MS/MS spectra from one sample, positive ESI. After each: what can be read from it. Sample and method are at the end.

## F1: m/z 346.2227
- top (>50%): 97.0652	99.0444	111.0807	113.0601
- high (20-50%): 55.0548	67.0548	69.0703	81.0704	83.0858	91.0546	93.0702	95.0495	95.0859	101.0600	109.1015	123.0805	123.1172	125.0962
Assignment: Composition C17H32NO6+; not identified further. Retention time: 0.4 min. CE 57.
Peaks: m/z 55.0548 C4H7+; m/z 67.0548 C5H7+; m/z 69.0703 C5H9+; m/z 81.0704 C6H9+; m/z 83.0858 C6H11+; m/z 91.0546 C7H7+; m/z 93.0702 C7H9+; m/z 95.0495 C6H7O+; m/z 95.0859 C7H11+; m/z 97.0652 C6H9O+; m/z 99.0444 C5H7O2+; m/z 101.0600 C5H9O2+; m/z 109.1015 C8H13+; m/z 111.0807 C7H11O+; m/z 113.0601 C6H9O2+; m/z 123.0805 C8H11O+; m/z 123.1172 C9H15+; m/z 125.0962 C8H13O+

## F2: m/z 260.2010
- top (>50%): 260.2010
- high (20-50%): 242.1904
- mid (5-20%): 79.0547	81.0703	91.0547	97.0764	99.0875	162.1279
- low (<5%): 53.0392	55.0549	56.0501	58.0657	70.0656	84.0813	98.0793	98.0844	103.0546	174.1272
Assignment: Best structure, with high confidence: Vesamicol, OC1CCCCC1N1CCC(c2ccccc2)CC1 (C17H25NO, [M+H]+). Retention time: 0.8 min. CE 57.
Ranked candidates for C17H25NO [M+H]+: Vesamicol, OC1CCCCC1N1CCC(c2ccccc2)CC1 (1.00); none of these (0.00)
Peaks: m/z 53.0392 C4H5+; m/z 55.0549 C4H7+; m/z 56.0501 C3H6N+; m/z 58.0657 C3H8N+; m/z 70.0656 C4H8N+; m/z 79.0547 C6H7+ (piece *c1ccccc1); m/z 81.0703 C6H9+; m/z 84.0813 C5H10N+ tetrahydropyridinium (piperidine type); m/z 91.0547 C7H7+ benzyl/tropylium; m/z 103.0546 C8H7+; m/z 162.1279 C11H16N+ (piece *N1CCC(c2ccccc2)CC1); m/z 174.1272 C12H16N+ loss of C5H10O; m/z 242.1904 C17H24N+ loss of H2O; m/z 260.2010 C17H26NO+ precursor

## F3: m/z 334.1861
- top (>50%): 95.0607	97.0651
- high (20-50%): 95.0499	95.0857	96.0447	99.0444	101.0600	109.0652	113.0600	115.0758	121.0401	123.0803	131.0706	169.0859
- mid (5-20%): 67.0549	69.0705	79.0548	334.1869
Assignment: Composition C15H28NO7+; not identified further. Retention time: 0.4 min. CE 57.
Peaks: m/z 67.0549 C5H7+; m/z 69.0705 C5H9+; m/z 79.0548 C6H7+; m/z 95.0499 C6H7O+; m/z 95.0857 C7H11+; m/z 97.0651 C6H9O+; m/z 99.0444 C5H7O2+; m/z 101.0600 C5H9O2+; m/z 109.0652 C7H9O+; m/z 113.0600 C6H9O2+; m/z 115.0758 C6H11O2+; m/z 123.0803 C8H11O+; m/z 131.0706 C6H11O3+; m/z 169.0859 C9H13O3+; m/z 334.1869 C15H28NO7+ precursor

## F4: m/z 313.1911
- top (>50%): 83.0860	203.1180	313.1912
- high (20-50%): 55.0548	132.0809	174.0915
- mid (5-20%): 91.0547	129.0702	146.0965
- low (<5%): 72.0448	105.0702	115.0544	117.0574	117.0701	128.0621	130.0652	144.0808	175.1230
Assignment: [M+H]+ of praziquantel (C19H24N2O2); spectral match. O=C(C1CCCCC1)N1CC(=O)N2CCc3ccccc3C2C1. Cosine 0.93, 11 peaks. Retention time: 0.4 min. CE 57.
Peaks: m/z 55.0548 C4H7+; m/z 72.0448 C3H6NO+; m/z 83.0860 C6H11+ (piece *C1CCCCC1); m/z 117.0701 C9H9+; m/z 129.0702 C10H9+; m/z 132.0809 C9H10N+; m/z 144.0808 C10H10N+; m/z 146.0965 C10H12N+; m/z 174.0915 C11H12NO+; m/z 175.1230 C11H15N2+; m/z 203.1180 C12H15N2O+ (piece *N1CC(=O)N2CCc3ccccc3C2C1); m/z 313.1912 C19H25N2O2+ precursor

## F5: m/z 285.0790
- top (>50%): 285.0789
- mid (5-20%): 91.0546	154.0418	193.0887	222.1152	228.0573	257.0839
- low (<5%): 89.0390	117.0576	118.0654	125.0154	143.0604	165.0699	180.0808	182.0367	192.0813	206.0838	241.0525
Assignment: Likely formula C16H13ClN2O ([M+H]+, ion C16H14ClN2O+). Retention time: 0.4 min. CE 57.
Ranked candidates for C16H13ClN2O [M+H]+: O=CN1CCN=C(c2ccccc2)c2cc(Cl)ccc21 (0.09); CN1N=C(c2ccccc2)c2cc(Cl)ccc2CC1=O (0.04); 7-chloro-1-methyl-5-phenyl-2H-1,4-benzodiazepin-3-one, CN1CC(=O)N=C(c2ccccc2)c2cc(Cl)ccc21 (0.03); none of these (0.84)
Peaks: m/z 89.0390 C7H5+; m/z 91.0546 C7H7+; m/z 117.0576 C8H7N+•; m/z 118.0654 C8H8N+; m/z 125.0154 C7H6Cl+; m/z 143.0604 C9H7N2+; m/z 154.0418 C8H9ClN+; m/z 165.0699 C13H9+; m/z 180.0808 C13H10N+; m/z 182.0367 C9H9ClNO+; m/z 192.0813 C14H10N+ loss of C2H4ClNO; m/z 193.0887 C14H11N+•; m/z 206.0838 C14H10N2+•; m/z 222.1152 C15H14N2+•; m/z 228.0573 C14H11ClN+ loss of C2H3NO; m/z 241.0525 C14H10ClN2+ loss of C2H4O; m/z 257.0839 C15H14ClN2+ loss of CO; m/z 285.0789 C16H14ClN2O+ precursor

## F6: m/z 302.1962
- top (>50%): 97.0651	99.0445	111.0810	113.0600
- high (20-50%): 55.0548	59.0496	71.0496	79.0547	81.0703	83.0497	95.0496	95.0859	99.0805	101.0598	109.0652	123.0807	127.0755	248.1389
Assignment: Ion formula probably C15H28NO5+. Retention time: 0.4 min. CE 57.
Peaks: m/z 55.0548 C4H7+; m/z 59.0496 C3H7O+; m/z 71.0496 C4H7O+; m/z 79.0547 C6H7+; m/z 81.0703 C6H9+; m/z 83.0497 C5H7O+; m/z 95.0496 C6H7O+; m/z 95.0859 C7H11+; m/z 97.0651 C6H9O+; m/z 99.0445 C5H7O2+; m/z 99.0805 C6H11O+; m/z 101.0598 C5H9O2+; m/z 109.0652 C7H9O+; m/z 111.0810 C7H11O+; m/z 113.0600 C6H9O2+; m/z 123.0807 C8H11O+; m/z 127.0755 C7H11O2+

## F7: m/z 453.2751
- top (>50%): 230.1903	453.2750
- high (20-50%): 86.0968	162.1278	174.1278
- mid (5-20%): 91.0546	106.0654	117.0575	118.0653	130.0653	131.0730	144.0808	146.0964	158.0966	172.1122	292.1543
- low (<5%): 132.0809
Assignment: C27H36N2O4, seen as [M+H]+. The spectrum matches Repaglinide, CCOc1cc(CC(=O)NC(CC(C)C)c2ccccc2N2CCCCC2)ccc1C(=O)O (MSI level 2). Retention time: 0.4 min. CE 57.
Peaks: m/z 86.0968 C5H12N+ (piece *N1CCCCC1); m/z 91.0546 C7H7+ benzyl/tropylium; m/z 106.0654 C7H8N+; m/z 118.0653 C8H8N+; m/z 130.0653 C9H8N+; m/z 132.0809 C9H10N+; m/z 144.0808 C10H10N+; m/z 146.0964 C10H12N+; m/z 158.0966 C11H12N+; m/z 162.1278 C11H16N+ (piece *c1ccccc1N1CCCCC1); m/z 172.1122 C12H14N+; m/z 174.1278 C12H16N+; m/z 230.1903 C16H24N+ (piece *C(CC(C)C)c1ccccc1N1CCCCC1); m/z 292.1543 C16H22NO4+ (piece *C(CC(C)C)NC(=O)Cc1ccc(C(=O)O)c(OCC)c1); m/z 453.2750 C27H37N2O4+ precursor

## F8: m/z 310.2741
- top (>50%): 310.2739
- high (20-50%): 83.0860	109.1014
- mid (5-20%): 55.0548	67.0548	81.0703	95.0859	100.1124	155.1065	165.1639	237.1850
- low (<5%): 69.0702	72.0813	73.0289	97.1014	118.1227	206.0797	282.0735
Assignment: C19H35NO2, seen as [M+H]+. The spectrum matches dicyclomine, CCN(CC)CCOC(=O)C1(C2CCCCC2)CCCCC1 (MSI level 2). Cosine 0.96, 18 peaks. Retention time: 0.4 min. CE 57.
Peaks: m/z 55.0548 C4H7+; m/z 67.0548 C5H7+; m/z 69.0702 C5H9+; m/z 72.0813 C4H10N+ (piece *N(CC)CC); m/z 73.0289 C3H5O2+; m/z 81.0703 C6H9+; m/z 83.0860 C6H11+ (piece *C1CCCCC1); m/z 95.0859 C7H11+; m/z 97.1014 C7H13+; m/z 100.1124 C6H14N+ (piece *CCN(CC)CC); m/z 109.1014 C8H13+; m/z 118.1227 C6H16NO+ (piece *OCCN(CC)CC); m/z 155.1065 C9H15O2+; m/z 165.1639 C12H21+ (piece *C1(C2CCCCC2)CCCCC1); m/z 237.1850 C15H25O2+ (piece *CCOC(=O)C1(C2CCCCC2)CCCCC1); m/z 310.2739 C19H36NO2+ precursor

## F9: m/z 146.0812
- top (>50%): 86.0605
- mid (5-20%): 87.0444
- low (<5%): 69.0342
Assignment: Composition C6H12NO3+; not identified further. Retention time: 0.7 min. CE 57.
Peaks: m/z 86.0605 C4H8NO+ loss of C2H4O2; m/z 87.0444 C4H7O2+ loss of C2H5NO

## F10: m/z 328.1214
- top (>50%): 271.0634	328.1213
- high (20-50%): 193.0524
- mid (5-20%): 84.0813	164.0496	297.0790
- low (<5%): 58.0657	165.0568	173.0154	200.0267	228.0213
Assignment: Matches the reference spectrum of Loxapine. Formula C18H18ClN3O, ion [M+H]+, structure CN1CCN(C2=Nc3ccccc3Oc3ccc(Cl)cc32)CC1. Retention time: 0.8 min. CE 57.
Peaks: m/z 58.0657 C3H8N+; m/z 84.0813 C5H10N+; m/z 173.0154 C11H6Cl+; m/z 193.0524 C10H10ClN2+; m/z 200.0267 C12H7ClN+; m/z 228.0213 C13H7ClNO+ (piece *C1=Nc2ccccc2Oc2ccc(Cl)cc21); m/z 271.0634 C15H12ClN2O+ loss of C3H7N; m/z 297.0790 C17H14ClN2O+ loss of CH5N; m/z 328.1213 C18H19ClN3O+ precursor

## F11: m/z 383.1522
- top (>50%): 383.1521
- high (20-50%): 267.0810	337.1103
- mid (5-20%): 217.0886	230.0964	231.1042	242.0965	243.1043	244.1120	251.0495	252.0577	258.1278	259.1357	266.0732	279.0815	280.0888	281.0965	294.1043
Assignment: Likely formula C22H23ClN2O2 ([M+H]+, ion C22H24ClN2O2+). Class: Benzazepines. Retention time: 0.4 min. CE 57.
Peaks: m/z 217.0886 C16H11N+•; m/z 230.0964 C17H12N+; m/z 231.1042 C17H13N+•; m/z 243.1043 C18H13N+•; m/z 244.1120 C18H14N+; m/z 251.0495 C16H10ClN+•; m/z 252.0577 C16H11ClN+; m/z 258.1278 C19H16N+; m/z 259.1357 C19H17N+•; m/z 266.0732 C17H13ClN+; m/z 267.0810 C17H14ClN+•; m/z 279.0815 C18H14ClN+•; m/z 280.0888 C18H15ClN+; m/z 281.0965 C18H16ClN+•; m/z 294.1043 C19H17ClN+ loss of C3H7NO2; m/z 337.1103 C20H18ClN2O+ loss of C2H6O; m/z 383.1521 C22H24ClN2O2+ precursor

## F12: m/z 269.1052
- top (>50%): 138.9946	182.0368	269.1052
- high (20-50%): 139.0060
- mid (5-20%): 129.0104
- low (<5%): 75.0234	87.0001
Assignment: Best structure, with high confidence: Moclobemide, O=C(NCCN1CCOCC1)c1ccc(Cl)cc1 (C13H17ClN2O2, [M+H]+). Retention time: 0.7 min. CE 57.
Ranked candidates for C13H17ClN2O2 [M+H]+: Moclobemide, O=C(NCCN1CCOCC1)c1ccc(Cl)cc1 (0.98); none of these (0.02)
Peaks: m/z 129.0104 C6H6ClO+; m/z 138.9946 C7H4ClO+ (piece *C(=O)c1ccc(Cl)cc1); m/z 139.0060 C6H4ClN2+; m/z 182.0368 C9H9ClNO+ (piece *CCNC(=O)c1ccc(Cl)cc1); m/z 269.1052 C13H18ClN2O2+ precursor

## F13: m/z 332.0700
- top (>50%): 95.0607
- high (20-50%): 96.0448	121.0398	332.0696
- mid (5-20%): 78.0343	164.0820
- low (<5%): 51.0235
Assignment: Putatively Piroxicam (C15H13N3O4S, [M+H]+): c1cccc2c1C(O)=C(C(=O)Nc1ccccn1)N(C)S2(=O)=O Alternative with the same formula: CN1C(C(=O)Nc2ccccn2)C(=O)c2ccccc2S1(=O)=O. Retention time: 0.4 min. CE 57.
Peaks: m/z 51.0235 C4H3+; m/z 78.0343 C5H4N+; m/z 95.0607 C5H7N2+; m/z 96.0448 C5H6NO+; m/z 121.0398 C6H5N2O+; m/z 164.0820 C8H10N3O+; m/z 332.0696 C15H14N3O4S+ precursor

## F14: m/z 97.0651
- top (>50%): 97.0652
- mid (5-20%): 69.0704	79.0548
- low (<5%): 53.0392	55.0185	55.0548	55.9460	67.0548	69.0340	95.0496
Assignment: Composition C6H9O+; not identified further. May be an in-source fragment. Retention time: 0.4 min. CE 57.
Peaks: m/z 53.0392 C4H5+ loss of C2H4O; m/z 55.0185 C3H3O+ loss of C3H6; m/z 55.0548 C4H7+ loss of C2H2O; m/z 67.0548 C5H7+ loss of CH2O; m/z 69.0340 C4H5O+ loss of C2H4; m/z 69.0704 C5H9+ loss of CO; m/z 79.0548 C6H7+ loss of H2O; m/z 97.0652 C6H9O+ precursor

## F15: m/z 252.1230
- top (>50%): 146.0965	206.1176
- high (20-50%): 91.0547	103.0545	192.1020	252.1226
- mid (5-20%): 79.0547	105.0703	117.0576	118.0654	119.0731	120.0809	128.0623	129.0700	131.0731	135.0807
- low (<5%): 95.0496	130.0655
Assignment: Likely formula C13H17NO4 ([M+H]+, ion C13H18NO4+). Class: Carboxylic acids and derivatives. Retention time: 0.6 min. CE 57.
Ranked candidates for C13H17NO4 [M+H]+: COC(=O)C(C)NC(Cc1ccccc1)C(=O)O (in silico) (0.10); 1-methyl hydrogen 3-phenyl-2(s),2'(s)-iminodipropionate, COC(=O)C(Cc1ccccc1)NC(C)C(=O)O (0.08); CC(CC(=O)O)NC(Cc1ccccc1)C(=O)O (in silico) (0.04); none of these (0.78)
Peaks: m/z 79.0547 C6H7+; m/z 91.0547 C7H7+; m/z 95.0496 C6H7O+; m/z 103.0545 C8H7+; m/z 105.0703 C8H9+; m/z 118.0654 C8H8N+; m/z 119.0731 C8H9N+•; m/z 120.0809 C8H10N+; m/z 129.0700 C10H9+; m/z 130.0655 C9H8N+; m/z 135.0807 C9H11O+; m/z 146.0965 C10H12N+; m/z 192.1020 C11H14NO2+ loss of C2H4O2; m/z 206.1176 C12H16NO2+ loss of CH2O2; m/z 252.1226 C13H18NO4+ precursor

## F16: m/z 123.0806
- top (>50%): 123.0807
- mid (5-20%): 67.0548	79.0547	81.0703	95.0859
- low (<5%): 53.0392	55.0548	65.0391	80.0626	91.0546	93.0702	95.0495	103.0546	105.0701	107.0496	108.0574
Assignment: Composition C8H11O+; not identified further. Class: Phenols. May be an in-source fragment. Retention time: 0.4 min. CE 57.
Peaks: m/z 53.0392 C4H5+ loss of C4H6O; m/z 55.0548 C4H7+ loss of C4H4O; m/z 65.0391 C5H5+ loss of C3H6O; m/z 67.0548 C5H7+ loss of C3H4O; m/z 79.0547 C6H7+ loss of C2H4O; m/z 81.0703 C6H9+ loss of C2H2O; m/z 93.0702 C7H9+ loss of CH2O; m/z 95.0495 C6H7O+ loss of C2H4; m/z 95.0859 C7H11+ loss of CO; m/z 105.0701 C8H9+ loss of H2O; m/z 107.0496 C7H7O+ loss of CH4; m/z 108.0574 C7H8O+•; m/z 123.0807 C8H11O+ precursor

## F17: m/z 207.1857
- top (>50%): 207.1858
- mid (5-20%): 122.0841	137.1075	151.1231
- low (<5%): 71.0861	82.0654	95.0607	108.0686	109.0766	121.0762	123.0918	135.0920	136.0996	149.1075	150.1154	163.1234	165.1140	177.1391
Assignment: Composition C13H23N2+; not identified further. Retention time: 0.7 min. CE 57.
Peaks: m/z 71.0861 C5H11+; m/z 82.0654 C5H8N+; m/z 95.0607 C5H7N2+; m/z 109.0766 C6H9N2+ loss of C7H14; m/z 121.0762 C7H9N2+ loss of C6H14; m/z 122.0841 C7H10N2+•; m/z 123.0918 C7H11N2+ loss of C6H12; m/z 135.0920 C8H11N2+ loss of C5H12; m/z 137.1075 C8H13N2+ loss of C5H10; m/z 149.1075 C9H13N2+ loss of C4H10; m/z 150.1154 C9H14N2+•; m/z 151.1231 C9H15N2+ loss of C4H8; m/z 163.1234 C10H15N2+ loss of C3H8; m/z 177.1391 C11H17N2+ loss of C2H6; m/z 207.1858 C13H23N2+ precursor

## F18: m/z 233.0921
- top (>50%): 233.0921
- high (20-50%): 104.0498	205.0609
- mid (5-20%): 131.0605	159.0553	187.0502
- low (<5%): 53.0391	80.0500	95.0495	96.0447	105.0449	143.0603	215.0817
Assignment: [M+H]+, C12H12N2O3, CCn1cc(C(=O)O)c(=O)c2ccc(C)nc21, nalidixic acid [level 2]. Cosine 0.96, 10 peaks. Retention time: 0.4 min. CE 57.
Peaks: m/z 53.0391 C4H5+; m/z 95.0495 C6H7O+; m/z 104.0498 C7H6N+; m/z 105.0449 C6H5N2+; m/z 131.0605 C8H7N2+; m/z 143.0603 C9H7N2+ loss of C3H6O3; m/z 159.0553 C9H7N2O+ loss of C3H6O2; m/z 187.0502 C10H7N2O2+ loss of C2H6O; m/z 205.0609 C10H9N2O3+ loss of C2H4; m/z 215.0817 C12H11N2O2+ loss of H2O; m/z 233.0921 C12H13N2O3+ precursor

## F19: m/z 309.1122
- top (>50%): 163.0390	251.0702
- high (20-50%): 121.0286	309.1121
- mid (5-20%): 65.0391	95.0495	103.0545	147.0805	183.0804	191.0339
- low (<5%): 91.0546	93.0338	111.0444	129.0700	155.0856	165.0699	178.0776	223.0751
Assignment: Likely formula C19H16O4 ([M+H]+, ion C19H17O4+). Retention time: 0.4 min. CE 57.
Peaks: m/z 65.0391 C5H5+; m/z 91.0546 C7H7+; m/z 95.0495 C6H7O+; m/z 103.0545 C8H7+; m/z 121.0286 C7H5O2+; m/z 147.0805 C10H11O+; m/z 155.0856 C12H11+; m/z 163.0390 C9H7O3+; m/z 183.0804 C13H11O+; m/z 191.0339 C10H7O4+; m/z 251.0702 C16H11O3+ loss of C3H6O; m/z 309.1121 C19H17O4+ precursor

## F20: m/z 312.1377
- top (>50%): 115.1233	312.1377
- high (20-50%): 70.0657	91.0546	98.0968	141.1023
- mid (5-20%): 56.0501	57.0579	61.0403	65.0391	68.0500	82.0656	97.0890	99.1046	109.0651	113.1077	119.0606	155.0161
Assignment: tolazamide, C14H21N3O3S, [M+H]+, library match (level 2). SMILES Cc1ccc(S(=O)(=O)NC(=O)NN2CCCCCC2)cc1. Retention time: 0.4 min. CE 57.
Peaks: m/z 56.0501 C3H6N+; m/z 65.0391 C5H5+; m/z 68.0500 C4H6N+; m/z 70.0657 C4H8N+; m/z 82.0656 C5H8N+; m/z 91.0546 C7H7+ (piece *c1ccc(C)cc1); m/z 98.0968 C6H12N+ (piece *N1CCCCCC1); m/z 109.0651 C7H9O+; m/z 113.1077 C6H13N2+ (piece *NN1CCCCCC1); m/z 115.1233 C6H15N2+ (piece *NN1CCCCCC1); m/z 119.0606 C7H7N2+; m/z 141.1023 C7H13N2O+ (piece *C(=O)NN1CCCCCC1); m/z 155.0161 C7H7O2S+ (piece *S(=O)(=O)c1ccc(C)cc1); m/z 312.1377 C14H22N3O3S+ precursor

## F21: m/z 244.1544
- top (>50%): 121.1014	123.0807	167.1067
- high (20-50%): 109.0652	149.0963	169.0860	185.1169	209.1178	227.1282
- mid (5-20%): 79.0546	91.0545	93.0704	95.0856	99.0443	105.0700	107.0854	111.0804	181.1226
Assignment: Composition C12H22NO4+; not identified further. Retention time: 0.4 min. CE 57.
Peaks: m/z 79.0546 C6H7+; m/z 91.0545 C7H7+; m/z 93.0704 C7H9+; m/z 95.0856 C7H11+; m/z 99.0443 C5H7O2+; m/z 105.0700 C8H9+; m/z 107.0854 C8H11+; m/z 109.0652 C7H9O+; m/z 111.0804 C7H11O+; m/z 121.1014 C9H13+; m/z 123.0807 C8H11O+; m/z 149.0963 C10H13O+ loss of C2H9NO3; m/z 167.1067 C10H15O2+ loss of C2H7NO2; m/z 169.0860 C9H13O3+ loss of C3H9NO; m/z 181.1226 C11H17O2+ loss of CH5NO2; m/z 185.1169 C10H17O3+ loss of C2H5NO; m/z 209.1178 C12H17O3+ loss of H2O + NH3; m/z 227.1282 C12H19O4+ loss of NH3

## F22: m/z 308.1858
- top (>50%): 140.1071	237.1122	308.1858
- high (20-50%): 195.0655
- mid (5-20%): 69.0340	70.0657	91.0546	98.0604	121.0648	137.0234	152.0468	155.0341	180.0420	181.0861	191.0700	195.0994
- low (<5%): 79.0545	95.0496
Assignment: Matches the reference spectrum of Buflomedil. Formula C17H25NO4, ion [M+H]+, structure c1(C(=O)CCCN2CCCC2)c(OC)cc(OC)cc1OC. Retention time: 0.8 min. CE 57.
Peaks: m/z 69.0340 C4H5O+; m/z 70.0657 C4H8N+ pyrrolinium (proline/pyrrolidine immonium); m/z 79.0545 C6H7+; m/z 91.0546 C7H7+; m/z 95.0496 C6H7O+; m/z 98.0604 C5H8NO+; m/z 121.0648 C8H9O+; m/z 137.0234 C7H5O3+; m/z 140.1071 C8H14NO+ (piece *C(=O)CCCN1CCCC1); m/z 152.0468 C8H8O3+•; m/z 155.0341 C7H7O4+; m/z 181.0861 C10H13O3+; m/z 191.0700 C11H11O3+; m/z 195.0655 C10H11O4+ (piece *C(=O)c1c(OC)cc(OC)cc1OC); m/z 237.1122 C13H17O4+ (piece *CCCC(=O)c1c(OC)cc(OC)cc1OC); m/z 308.1858 C17H26NO4+ precursor

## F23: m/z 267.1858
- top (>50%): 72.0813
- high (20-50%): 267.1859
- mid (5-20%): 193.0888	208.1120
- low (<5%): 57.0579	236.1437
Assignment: C18H22N2, seen as [M+H]+. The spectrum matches desipramine, CNCCCN1c2ccccc2CCc2ccccc21 (MSI level 2). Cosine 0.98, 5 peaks. Retention time: 0.8 min. CE 57.
Peaks: m/z 72.0813 C4H10N+ (piece *CCCNC); m/z 208.1120 C15H14N+ (piece *CN1c2ccccc2CCc2ccccc21); m/z 236.1437 C17H18N+ loss of CH5N; m/z 267.1859 C18H23N2+ precursor

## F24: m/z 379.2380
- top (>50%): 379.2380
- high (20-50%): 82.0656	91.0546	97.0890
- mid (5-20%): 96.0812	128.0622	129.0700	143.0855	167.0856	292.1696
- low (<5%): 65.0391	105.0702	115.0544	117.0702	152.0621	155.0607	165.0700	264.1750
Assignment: [M+H]+, C24H30N2O2, O=C1N(CC)CC(CCN2CCOCC2)C1(c1ccccc1)c1ccccc1, doxapram [level 2]. Retention time: 0.5 min. CE 57.
Peaks: m/z 65.0391 C5H5+; m/z 82.0656 C5H8N+; m/z 91.0546 C7H7+; m/z 96.0812 C6H10N+; m/z 105.0702 C8H9+; m/z 115.0544 C9H7+; m/z 117.0702 C9H9+; m/z 128.0622 C10H8+•; m/z 129.0700 C10H9+; m/z 143.0855 C11H11+; m/z 155.0607 C10H7N2+; m/z 165.0700 C13H9+; m/z 167.0856 C13H11+; m/z 264.1750 C19H22N+; m/z 292.1696 C20H22NO+ loss of C4H9NO; m/z 379.2380 C24H31N2O2+ precursor

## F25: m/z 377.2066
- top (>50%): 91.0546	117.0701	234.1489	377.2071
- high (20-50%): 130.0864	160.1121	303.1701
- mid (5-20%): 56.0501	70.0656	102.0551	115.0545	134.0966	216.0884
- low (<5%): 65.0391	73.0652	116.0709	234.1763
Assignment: Level 2: Enalapril | C20H28N2O5 | [M+H]+ | CCOC(=O)C(CCc1ccccc1)NC(C)C(=O)N1CCCC1C(=O)O. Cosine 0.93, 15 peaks. Retention time: 0.6 min. CE 57.
Peaks: m/z 56.0501 C3H6N+; m/z 65.0391 C5H5+; m/z 70.0656 C4H8N+ pyrrolinium (proline/pyrrolidine immonium); m/z 73.0652 C4H9O+; m/z 91.0546 C7H7+ benzyl/tropylium; m/z 102.0551 C4H8NO2+; m/z 115.0545 C9H7+; m/z 116.0709 C5H10NO2+ (piece *N1CCCC1C(=O)O); m/z 117.0701 C9H9+; m/z 130.0864 C6H12NO2+; m/z 134.0966 C9H12N+; m/z 160.1121 C11H14N+; m/z 234.1489 C14H20NO2+ (piece *C(C)NC(CCc1ccccc1)C(=O)OCC); m/z 377.2071 C20H29N2O5+ precursor

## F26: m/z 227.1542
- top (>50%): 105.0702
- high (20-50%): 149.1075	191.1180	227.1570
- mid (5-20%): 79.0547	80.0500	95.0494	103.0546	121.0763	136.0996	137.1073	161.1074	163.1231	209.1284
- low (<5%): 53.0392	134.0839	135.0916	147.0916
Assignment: Composition C15H19N2+; not identified further. Retention time: 0.7 min. CE 57.
Peaks: m/z 53.0392 C4H5+; m/z 79.0547 C6H7+; m/z 80.0500 C5H6N+; m/z 103.0546 C8H7+; m/z 105.0702 C8H9+; m/z 121.0763 C7H9N2+; m/z 136.0996 C8H12N2+•; m/z 137.1073 C8H13N2+ loss of C7H6; m/z 147.0916 C9H11N2+ loss of C6H8; m/z 149.1075 C9H13N2+ loss of C6H6; m/z 161.1074 C10H13N2+ loss of C5H6; m/z 163.1231 C10H15N2+ loss of C5H4; m/z 227.1570 C15H19N2+ precursor

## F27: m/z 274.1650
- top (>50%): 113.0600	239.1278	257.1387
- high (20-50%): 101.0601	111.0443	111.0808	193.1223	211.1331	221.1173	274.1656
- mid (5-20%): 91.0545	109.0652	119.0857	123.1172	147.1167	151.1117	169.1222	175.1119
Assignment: Composition C13H24NO5+; not identified further. Retention time: 0.4 min. CE 57.
Peaks: m/z 91.0545 C7H7+; m/z 101.0601 C5H9O2+; m/z 109.0652 C7H9O+; m/z 111.0443 C6H7O2+; m/z 111.0808 C7H11O+; m/z 113.0600 C6H9O2+; m/z 119.0857 C9H11+; m/z 123.1172 C9H15+; m/z 147.1167 C11H15+; m/z 151.1117 C10H15O+; m/z 169.1222 C10H17O2+; m/z 175.1119 C12H15O+ loss of CH9NO4; m/z 193.1223 C12H17O2+ loss of CH7NO3; m/z 211.1331 C12H19O3+ loss of CH5NO2; m/z 221.1173 C13H17O3+ loss of 2 H2O + NH3; m/z 239.1278 C13H19O4+ loss of H2O + NH3; m/z 257.1387 C13H21O5+ loss of NH3; m/z 274.1656 C13H24NO5+ precursor

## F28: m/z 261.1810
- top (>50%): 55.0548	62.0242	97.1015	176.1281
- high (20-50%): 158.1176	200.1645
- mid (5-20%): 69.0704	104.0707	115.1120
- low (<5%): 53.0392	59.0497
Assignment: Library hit: Carisoprodol; C12H24N2O4; [M+H]+; CCCC(C)(COC(N)=O)COC(=O)NC(C)C. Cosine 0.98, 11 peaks. Retention time: 0.4 min. CE 57.
Peaks: m/z 55.0548 C4H7+; m/z 59.0497 C3H7O+; m/z 62.0242 CH4NO2+; m/z 69.0704 C5H9+; m/z 97.1015 C7H13+; m/z 104.0707 C4H10NO2+ (piece *OC(=O)NC(C)C); m/z 115.1120 C7H15O+; m/z 158.1176 C8H16NO2+ (piece *CC(C)(CCC)COC(N)=O); m/z 176.1281 C8H18NO3+ (piece *OCC(C)(CCC)COC(N)=O); m/z 200.1645 C11H22NO2+ (piece *CC(C)(CCC)COC(=O)NC(C)C)

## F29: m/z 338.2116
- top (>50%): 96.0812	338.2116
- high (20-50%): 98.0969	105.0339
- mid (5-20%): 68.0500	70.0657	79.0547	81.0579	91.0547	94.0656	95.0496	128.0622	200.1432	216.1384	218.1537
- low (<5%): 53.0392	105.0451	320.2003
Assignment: Putatively lobeline (C22H27NO2, [M+H]+): CN1C(CC(=O)c2ccccc2)CCCC1CC(O)c1ccccc1. Retention time: 0.8 min. CE 57.
Peaks: m/z 68.0500 C4H6N+; m/z 70.0657 C4H8N+; m/z 79.0547 C6H7+ (piece *c1ccccc1); m/z 91.0547 C7H7+ benzyl/tropylium; m/z 94.0656 C6H8N+; m/z 95.0496 C6H7O+; m/z 96.0812 C6H10N+; m/z 98.0969 C6H12N+; m/z 105.0339 C7H5O+ benzoyl; m/z 200.1432 C14H18N+; m/z 216.1384 C14H18NO+; m/z 218.1537 C14H20NO+; m/z 338.2116 C22H28NO2+ precursor

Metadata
Instrument: Thermo Q Exactive HF hybrid Orbitrap
Run type: pooled QC
Sample metadata: sample source: bacterial growth media; material: Media; chromatography: HILIC; ACQUITY UPLC BEH Amide (150 x 2.1mm,1.7um)
Data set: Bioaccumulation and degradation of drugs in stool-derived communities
